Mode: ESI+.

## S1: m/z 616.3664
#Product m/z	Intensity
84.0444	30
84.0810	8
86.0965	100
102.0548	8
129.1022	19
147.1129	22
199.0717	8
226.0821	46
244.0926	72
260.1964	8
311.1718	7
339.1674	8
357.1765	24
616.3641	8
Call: Likely formula C27H49N7O9 ([M+H]+, ion C27H50N7O9+). Confidence 0.99. RT 180 s.
Peak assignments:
- m/z 616.3641 precursor
- m/z 357.1765 C15H25N4O6+
- m/z 311.1718 C14H23N4O4+
- m/z 260.1964 C12H26N3O3+
- m/z 244.0926 C9H14N3O5+
- m/z 226.0821 C9H12N3O4+
- m/z 147.1129 C6H15N2O2+
- m/z 129.1022 C6H13N2O+
- m/z 102.0548 C4H8NO2+
- m/z 86.0965 C5H12N+
- m/z 84.0810 C5H10N+
- m/z 84.0444 C4H6NO+

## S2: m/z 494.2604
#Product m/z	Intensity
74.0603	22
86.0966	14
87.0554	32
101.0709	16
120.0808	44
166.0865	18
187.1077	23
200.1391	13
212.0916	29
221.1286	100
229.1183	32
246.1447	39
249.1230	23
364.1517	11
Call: Likely formula C23H35N5O7 ([M+H]+, ion C23H36N5O7+). Likely class: Polypeptides. Confidence 1.00. RT 183 s.
Peak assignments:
- m/z 249.1230 C13H17N2O3+
- m/z 246.1447 C10H20N3O4+
- m/z 229.1183 C10H17N2O4+
- m/z 221.1286 C12H17N2O2+
- m/z 212.0916 C10H14NO4+
- m/z 200.1391 C9H18N3O2+
- m/z 187.1077 C8H15N2O3+
- m/z 166.0865 C9H12NO2+
- m/z 120.0808 C8H10N+
- m/z 101.0709 C4H9N2O+
- m/z 87.0554 C3H7N2O+
- m/z 86.0966 C5H12N+
- m/z 74.0603 C3H8NO+

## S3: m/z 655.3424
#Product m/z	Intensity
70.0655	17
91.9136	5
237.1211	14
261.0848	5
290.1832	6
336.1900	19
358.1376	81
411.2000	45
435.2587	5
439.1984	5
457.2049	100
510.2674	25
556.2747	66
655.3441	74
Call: Likely formula C31H48N6O8 ([M+Na]+, ion C31H48N6NaO8+). Likely class: Polypeptides. Confidence 0.95. RT 185 s.
Peak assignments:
- m/z 655.3441 precursor
- m/z 510.2674 C25H37N5NaO5+
- m/z 439.1984 C23H27N4O5+
- m/z 358.1376 C16H21N3NaO5+
- m/z 336.1900 C15H27N3NaO4+
- m/z 237.1211 C10H18N2NaO3+
- m/z 70.0655 C4H8N+

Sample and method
Sample origin: Mus musculus
Acquired on: Q Exactive
Study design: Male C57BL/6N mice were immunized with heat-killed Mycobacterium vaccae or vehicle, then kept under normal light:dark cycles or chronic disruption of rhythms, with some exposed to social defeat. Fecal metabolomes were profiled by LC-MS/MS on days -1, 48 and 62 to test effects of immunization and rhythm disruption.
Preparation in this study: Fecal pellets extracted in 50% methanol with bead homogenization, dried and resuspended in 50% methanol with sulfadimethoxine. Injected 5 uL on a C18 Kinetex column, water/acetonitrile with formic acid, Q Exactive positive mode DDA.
Sample: treatment: heat-killed Mycobacterium vaccae immunization (vs vehicle); latitude and longitude as deposited: 40.10 N, 107.25 W; strain: C57BL/6N; setting: chronic disruption of rhythms; social defeat: SD; material: feces; method: C18 reverse phase, positive mode, Q Exactive; time: day 48
Dataset: ONR Primary - Stool
Keywords: GNPS, stool, sleep, metabolomics
